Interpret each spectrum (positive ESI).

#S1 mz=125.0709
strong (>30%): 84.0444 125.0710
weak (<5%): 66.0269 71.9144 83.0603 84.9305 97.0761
The ion is C6H9N2O+. Confidence 1.00. Eluted at 5.0 min.
Assigned peaks: m/z 83.0603 C4H7N2+ (loss of C2H2O); m/z 84.0444 C4H6NO+ (loss of C2H3N); m/z 97.0761 C5H9N2+ (loss of CO); m/z 125.0710 C6H9N2O+ (precursor)

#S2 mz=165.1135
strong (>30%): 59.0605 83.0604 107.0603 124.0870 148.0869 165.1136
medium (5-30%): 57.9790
The ion is C8H13N4+. Confidence 1.00. Eluted at 5.1 min.
Assigned peaks: m/z 59.0605 C2H7N2+; m/z 83.0604 C4H7N2+ (loss of C4H6N2); m/z 107.0603 C6H7N2+ (loss of C2H6N2); m/z 124.0870 C6H10N3+ (loss of C2H3N); m/z 148.0869 C8H10N3+ (loss of NH3); m/z 165.1136 C8H13N4+ (precursor)

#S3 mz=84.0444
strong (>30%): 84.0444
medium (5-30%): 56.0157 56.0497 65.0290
Ion C4H6NO+, likely [M+H]+ of C4H5NO; structure open. Confidence 0.90. Eluted at 5.1 min.
Assigned peaks: m/z 56.0497 C3H6N+ (loss of CO); m/z 84.0444 C4H6NO+ (precursor)

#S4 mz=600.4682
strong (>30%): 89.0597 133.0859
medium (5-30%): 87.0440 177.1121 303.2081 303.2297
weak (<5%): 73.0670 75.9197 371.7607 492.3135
[M+NH4]+ of C30H62O10: Polidocanol, CCCCCCCCCCCCOCCOCCOCCOCCOCCOCCOCCOCCOCCO, or an isomer much like it. Likely class: Organooxygen compounds. Confidence 0.96. Eluted at 5.1 min.
Assigned peaks: m/z 87.0440 C4H7O2+; m/z 89.0597 C4H9O2+; m/z 133.0859 C6H13O3+; m/z 177.1121 C8H17O4+
Possible structures for C30H62O10 [M+NH4]+ (probability): Polidocanol, CCCCCCCCCCCCOCCOCCOCCOCCOCCOCCOCCOCCOCCO, p=0.43; none of these, p=0.57

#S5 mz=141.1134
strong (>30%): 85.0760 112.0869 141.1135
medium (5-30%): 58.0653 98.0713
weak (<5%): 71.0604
Level 2: Methenamine | C6H12N4 | [M+H]+ | C1N2CN3CN1CN(C2)C3. Compound class: Organoheterocyclic compounds > Triazinanes. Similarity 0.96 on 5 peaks. Eluted at 5.1 min.
Assigned peaks: m/z 58.0653 C3H8N+ (loss of C3H5N3); m/z 71.0604 C3H7N2+ (loss of C3H6N2); m/z 85.0760 C4H9N2+ (loss of C2H4N2); m/z 98.0713 C4H8N3+ (loss of C2H5N); m/z 112.0869 C5H10N3+ (loss of CH3N); m/z 141.1135 C6H13N4+ (precursor)

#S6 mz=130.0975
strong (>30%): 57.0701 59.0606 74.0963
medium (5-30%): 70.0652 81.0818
The ion is C5H12N3O+. Confidence 0.99. Eluted at 5.1 min.
Assigned peaks: m/z 57.0701 C4H9+ (loss of CH3N3O); m/z 59.0606 C2H7N2+ (loss of C3H5NO); m/z 70.0652 C4H8N+ (loss of CH4N2O); m/z 74.0963 C4H12N+ (loss of CN2O)

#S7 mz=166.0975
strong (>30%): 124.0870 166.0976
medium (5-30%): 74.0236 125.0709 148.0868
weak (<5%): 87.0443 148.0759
The ion is C8H12N3O+. Likely class: Organonitrogen compounds. Confidence 1.00. Eluted at 5.2 min.
Assigned peaks: m/z 124.0870 C6H10N3+ (loss of C2H2O); m/z 125.0709 C6H9N2O+ (loss of C2H3N); m/z 148.0868 C8H10N3+ (loss of H2O); m/z 166.0976 C8H12N3O+ (precursor)

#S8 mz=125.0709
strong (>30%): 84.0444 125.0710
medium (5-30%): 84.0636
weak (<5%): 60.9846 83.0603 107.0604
The ion is C6H9N2O+. Confidence 1.00. Eluted at 5.2 min.
Assigned peaks: m/z 83.0603 C4H7N2+ (loss of C2H2O); m/z 84.0444 C4H6NO+ (loss of C2H3N); m/z 107.0604 C6H7N2+ (loss of H2O); m/z 125.0710 C6H9N2O+ (precursor)

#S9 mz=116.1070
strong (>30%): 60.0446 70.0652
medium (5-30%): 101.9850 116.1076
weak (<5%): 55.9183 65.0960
The ion is C6H14NO+. Confidence 1.00. Eluted at 5.2 min.
Assigned peaks: m/z 60.0446 C2H6NO+ (loss of C4H8); m/z 70.0652 C4H8N+ (loss of C2H6O); m/z 116.1076 C6H14NO+ (precursor)

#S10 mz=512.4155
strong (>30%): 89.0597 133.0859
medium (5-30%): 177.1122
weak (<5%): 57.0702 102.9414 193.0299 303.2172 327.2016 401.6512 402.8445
Ion C26H58NO8+, likely [M+NH4]+ of C26H54O8; structure open. Likely class: Organooxygen compounds. Confidence 0.95. Eluted at 5.2 min.
Assigned peaks: m/z 89.0597 C4H9O2+; m/z 133.0859 C6H13O3+; m/z 177.1122 C8H17O4+; m/z 327.2016 C14H31O8+
Possible structures for C26H54O8 [M+NH4]+ (probability): Dodecylheptaglycol, CCCCCCCCCCCCOCCOCCOCCOCCOCCOCCOCCO, p=0.30; CCCCCCCCCCC(C)OCCOCCOCCOCCOCCOCCOCCO (in silico), p=0.05; none of these, p=0.65

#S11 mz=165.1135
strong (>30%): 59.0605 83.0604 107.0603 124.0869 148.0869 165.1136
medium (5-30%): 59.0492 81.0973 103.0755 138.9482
The ion is C8H13N4+. Confidence 1.00. Eluted at 5.2 min.
Assigned peaks: m/z 59.0605 C2H7N2+; m/z 83.0604 C4H7N2+ (loss of C4H6N2); m/z 107.0603 C6H7N2+ (loss of C2H6N2); m/z 124.0869 C6H10N3+ (loss of C2H3N); m/z 148.0869 C8H10N3+ (loss of NH3); m/z 165.1136 C8H13N4+ (precursor)

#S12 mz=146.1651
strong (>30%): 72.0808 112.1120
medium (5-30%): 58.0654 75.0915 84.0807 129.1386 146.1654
[M+H]+ of spermidine (C7H19N3); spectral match. N(CCCN)CCCCN. Compound class: Organic nitrogen compounds / Organonitrogen compounds. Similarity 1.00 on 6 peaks. Eluted at 5.2 min.
Assigned peaks: m/z 58.0654 C3H8N+ (loss of C4H12N2); m/z 72.0808 C4H10N+ (piece *CCCCN); m/z 75.0915 C3H11N2+ (loss of C4H9N); m/z 129.1386 C7H17N2+ (loss of NH3); m/z 146.1654 C7H20N3+ (precursor)

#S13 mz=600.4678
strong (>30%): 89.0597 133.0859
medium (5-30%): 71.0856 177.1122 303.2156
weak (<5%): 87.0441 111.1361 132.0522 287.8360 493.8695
[M+NH4]+ of C30H62O10: Polidocanol, CCCCCCCCCCCCOCCOCCOCCOCCOCCOCCOCCOCCOCCO, or an isomer much like it. Likely class: Organooxygen compounds. Confidence 0.96. Eluted at 5.2 min.
Assigned peaks: m/z 71.0856 C5H11+; m/z 87.0441 C4H7O2+; m/z 89.0597 C4H9O2+; m/z 133.0859 C6H13O3+; m/z 177.1122 C8H17O4+
Possible structures for C30H62O10 [M+NH4]+ (probability): Polidocanol, CCCCCCCCCCCCOCCOCCOCCOCCOCCOCCOCCOCCOCCO, p=0.43; none of these, p=0.57

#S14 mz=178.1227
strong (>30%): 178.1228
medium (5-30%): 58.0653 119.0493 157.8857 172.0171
Ion C11H16NO+, likely [M+H]+ of C11H15NO; structure open. Confidence 0.94. Eluted at 5.3 min.
Assigned peaks: m/z 58.0653 C3H8N+; m/z 119.0493 C8H7O+ (loss of C3H9N); m/z 178.1228 C11H16NO+ (precursor)

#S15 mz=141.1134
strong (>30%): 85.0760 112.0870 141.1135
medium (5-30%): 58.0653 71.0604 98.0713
Putatively Methenamine (C6H12N4, [M+H]+): C1N2CN3CN1CN(C2)C3. Compound class: Organoheterocyclic compounds > Triazinanes. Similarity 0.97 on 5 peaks. Eluted at 5.3 min.
Assigned peaks: m/z 58.0653 C3H8N+ (loss of C3H5N3); m/z 71.0604 C3H7N2+ (loss of C3H6N2); m/z 85.0760 C4H9N2+ (loss of C2H4N2); m/z 98.0713 C4H8N3+ (loss of C2H5N); m/z 112.0870 C5H10N3+ (loss of CH3N); m/z 141.1135 C6H13N4+ (precursor)

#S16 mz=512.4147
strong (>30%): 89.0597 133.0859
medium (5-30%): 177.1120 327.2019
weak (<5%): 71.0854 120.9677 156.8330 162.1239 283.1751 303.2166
Ion C26H58NO8+, likely [M+NH4]+ of C26H54O8; structure open. Likely class: Organooxygen compounds. Confidence 0.93. Eluted at 5.4 min.
Assigned peaks: m/z 89.0597 C4H9O2+; m/z 133.0859 C6H13O3+; m/z 177.1120 C8H17O4+; m/z 327.2019 C14H31O8+
Possible structures for C26H54O8 [M+NH4]+ (probability): Dodecylheptaglycol, CCCCCCCCCCCCOCCOCCOCCOCCOCCOCCOCCO, p=0.16; CCCCCCCCCCC(C)OCCOCCOCCOCCOCCOCCOCCO (in silico), p=0.04; none of these, p=0.80

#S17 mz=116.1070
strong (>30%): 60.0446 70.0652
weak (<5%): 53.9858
The ion is C6H14NO+. Confidence 0.99. Eluted at 5.4 min.
Assigned peaks: m/z 60.0446 C2H6NO+ (loss of C4H8); m/z 70.0652 C4H8N+ (loss of C2H6O)

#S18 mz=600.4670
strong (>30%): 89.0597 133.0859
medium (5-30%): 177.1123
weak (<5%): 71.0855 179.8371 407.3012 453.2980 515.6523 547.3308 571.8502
[M+NH4]+ of C30H62O10: Polidocanol, CCCCCCCCCCCCOCCOCCOCCOCCOCCOCCOCCOCCOCCO, or an isomer much like it. Likely class: Organooxygen compounds. Confidence 0.96. Eluted at 5.4 min.
Assigned peaks: m/z 89.0597 C4H9O2+; m/z 133.0859 C6H13O3+; m/z 177.1123 C8H17O4+
Possible structures for C30H62O10 [M+NH4]+ (probability): Polidocanol, CCCCCCCCCCCCOCCOCCOCCOCCOCCOCCOCCOCCOCCO, p=0.43; none of these, p=0.57

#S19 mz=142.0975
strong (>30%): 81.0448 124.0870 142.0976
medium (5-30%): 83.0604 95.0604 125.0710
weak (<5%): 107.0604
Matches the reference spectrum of Histidinol. Formula C6H11N3O, ion [M+H]+, structure C(N)(CO)Cc1cnc[nH]1. Regioisomers cannot be ruled out by MS2. Belongs to Organic nitrogen compounds > Organonitrogen compounds. Eluted at 5.4 min.
Assigned peaks: m/z 81.0448 C4H5N2+ (piece *Cc1cnc[nH]1); m/z 83.0604 C4H7N2+ (piece *Cc1cnc[nH]1); m/z 95.0604 C5H7N2+ (loss of CH5NO); m/z 107.0604 C6H7N2+ (loss of H2O + NH3); m/z 124.0870 C6H10N3+ (loss of H2O); m/z 125.0710 C6H9N2O+ (loss of NH3); m/z 142.0976 C6H12N3O+ (precursor)

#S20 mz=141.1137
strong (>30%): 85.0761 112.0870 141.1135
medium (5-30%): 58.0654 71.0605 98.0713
Putatively Methenamine (C6H12N4, [M+H]+): N12CN3CN(C1)CN(C3)C2. Belongs to Triazinanes. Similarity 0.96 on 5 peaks. Eluted at 5.4 min.
Assigned peaks: m/z 58.0654 C3H8N+ (loss of C3H5N3); m/z 71.0605 C3H7N2+ (loss of C3H6N2); m/z 85.0761 C4H9N2+ (loss of C2H4N2); m/z 98.0713 C4H8N3+ (loss of C2H5N); m/z 112.0870 C5H10N3+ (loss of CH3N); m/z 141.1135 C6H13N4+ (precursor)

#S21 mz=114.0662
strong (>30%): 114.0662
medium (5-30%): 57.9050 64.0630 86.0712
Ion C4H8N3O+, likely [M+H]+ of C4H7N3O; structure open. Confidence 0.98. Eluted at 5.5 min.
Assigned peaks: m/z 86.0712 C3H8N3+ (loss of CO); m/z 114.0662 C4H8N3O+ (precursor)
Possible structures for C4H7N3O [M+H]+ (probability): Creatinine, CN1CC(=O)NC1=N, p=0.30; none of these, p=0.70

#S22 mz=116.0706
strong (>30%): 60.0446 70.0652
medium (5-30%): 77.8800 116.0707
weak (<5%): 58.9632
The ion is C5H10NO2+. Likely class: Carboxylic acids and derivatives. May be an in-source fragment. Confidence 1.00. Eluted at 5.5 min.
Assigned peaks: m/z 60.0446 C2H6NO+ (loss of C3H4O); m/z 70.0652 C4H8N+ (loss of CH2O2); m/z 116.0707 C5H10NO2+ (precursor)

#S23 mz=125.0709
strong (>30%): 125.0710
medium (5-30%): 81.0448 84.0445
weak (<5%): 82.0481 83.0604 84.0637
The ion is C6H9N2O+. Confidence 1.00. Eluted at 5.5 min.
Assigned peaks: m/z 81.0448 C4H5N2+ (loss of C2H4O); m/z 83.0604 C4H7N2+ (loss of C2H2O); m/z 84.0445 C4H6NO+ (loss of C2H3N); m/z 125.0710 C6H9N2O+ (precursor)

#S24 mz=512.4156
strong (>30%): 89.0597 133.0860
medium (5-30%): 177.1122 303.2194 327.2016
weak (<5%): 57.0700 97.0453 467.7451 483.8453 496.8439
Ion C26H58NO8+, likely [M+NH4]+ of C26H54O8; structure open. Likely class: Organooxygen compounds. Confidence 0.91. Eluted at 5.5 min.
Assigned peaks: m/z 57.0700 C4H9+; m/z 89.0597 C4H9O2+; m/z 133.0860 C6H13O3+; m/z 177.1122 C8H17O4+; m/z 327.2016 C14H31O8+
Possible structures for C26H54O8 [M+NH4]+ (probability): Dodecylheptaglycol, CCCCCCCCCCCCOCCOCCOCCOCCOCCOCCOCCO, p=0.16; CCCCCCCCCCC(C)OCCOCCOCCOCCOCCOCCOCCO (in silico), p=0.04; none of these, p=0.80

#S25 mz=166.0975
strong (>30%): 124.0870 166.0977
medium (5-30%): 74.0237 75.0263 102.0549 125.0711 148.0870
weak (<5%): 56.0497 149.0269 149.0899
Ion C8H12N3O+, likely [M+H]+ of C8H11N3O; structure open. Likely class: Organonitrogen compounds. Confidence 0.96. Eluted at 5.5 min.
Assigned peaks: m/z 124.0870 C6H10N3+ (loss of C2H2O); m/z 125.0711 C6H9N2O+ (loss of C2H3N); m/z 148.0870 C8H10N3+ (loss of H2O); m/z 166.0977 C8H12N3O+ (precursor)

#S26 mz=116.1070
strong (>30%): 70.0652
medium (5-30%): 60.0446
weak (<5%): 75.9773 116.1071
The ion is C6H14NO+. Confidence 0.99. Eluted at 5.6 min.
Assigned peaks: m/z 60.0446 C2H6NO+ (loss of C4H8); m/z 70.0652 C4H8N+ (loss of C2H6O); m/z 116.1071 C6H14NO+ (precursor)

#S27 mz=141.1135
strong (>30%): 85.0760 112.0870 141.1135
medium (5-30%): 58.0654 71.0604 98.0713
C6H12N4, seen as [M+H]+. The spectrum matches Methenamine, C1N2CN3CN1CN(C2)C3 (MSI level 2). Class: Triazinanes. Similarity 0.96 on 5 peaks. Eluted at 5.6 min.
Assigned peaks: m/z 58.0654 C3H8N+ (loss of C3H5N3); m/z 71.0604 C3H7N2+ (loss of C3H6N2); m/z 85.0760 C4H9N2+ (loss of C2H4N2); m/z 98.0713 C4H8N3+ (loss of C2H5N); m/z 112.0870 C5H10N3+ (loss of CH3N); m/z 141.1135 C6H13N4+ (precursor)

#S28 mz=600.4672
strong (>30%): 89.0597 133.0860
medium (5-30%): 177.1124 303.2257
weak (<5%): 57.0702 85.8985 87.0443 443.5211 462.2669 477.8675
[M+NH4]+ of C30H62O10: Polidocanol, CCCCCCCCCCCCOCCOCCOCCOCCOCCOCCOCCOCCOCCO, or an isomer much like it. Likely class: Organooxygen compounds. Confidence 0.91. Eluted at 5.6 min.
Assigned peaks: m/z 57.0702 C4H9+; m/z 89.0597 C4H9O2+; m/z 133.0860 C6H13O3+; m/z 177.1124 C8H17O4+
Possible structures for C30H62O10 [M+NH4]+ (probability): Polidocanol, CCCCCCCCCCCCOCCOCCOCCOCCOCCOCCOCCOCCOCCO, p=0.42; none of these, p=0.58

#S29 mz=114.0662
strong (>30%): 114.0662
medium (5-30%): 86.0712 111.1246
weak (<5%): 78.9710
Ion C4H8N3O+, likely [M+H]+ of C4H7N3O; structure open. Confidence 0.98. Eluted at 5.7 min.
Assigned peaks: m/z 86.0712 C3H8N3+ (loss of CO); m/z 114.0662 C4H8N3O+ (precursor)
Possible structures for C4H7N3O [M+H]+ (probability): Creatinine, CN1CC(=O)NC1=N, p=0.14; none of these, p=0.86

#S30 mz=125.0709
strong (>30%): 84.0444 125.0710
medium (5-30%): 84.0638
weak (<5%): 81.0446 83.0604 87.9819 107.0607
The ion is C6H9N2O+. Confidence 1.00. Eluted at 5.7 min.
Assigned peaks: m/z 81.0446 C4H5N2+ (loss of C2H4O); m/z 83.0604 C4H7N2+ (loss of C2H2O); m/z 84.0444 C4H6NO+ (loss of C2H3N); m/z 107.0607 C6H7N2+ (loss of H2O); m/z 125.0710 C6H9N2O+ (precursor)

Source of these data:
Source: Komagataella phaffii
Acquired on: Q Exactive HF
Carbon isotope: 12C (unlabelled)
Method: HILIC BEH Amide, positive mode, ddMS2, Q Exactive HF
Study: Komagataella phaffii metabolites BEH Amide 10mM HCOONH4 15min
MassIVE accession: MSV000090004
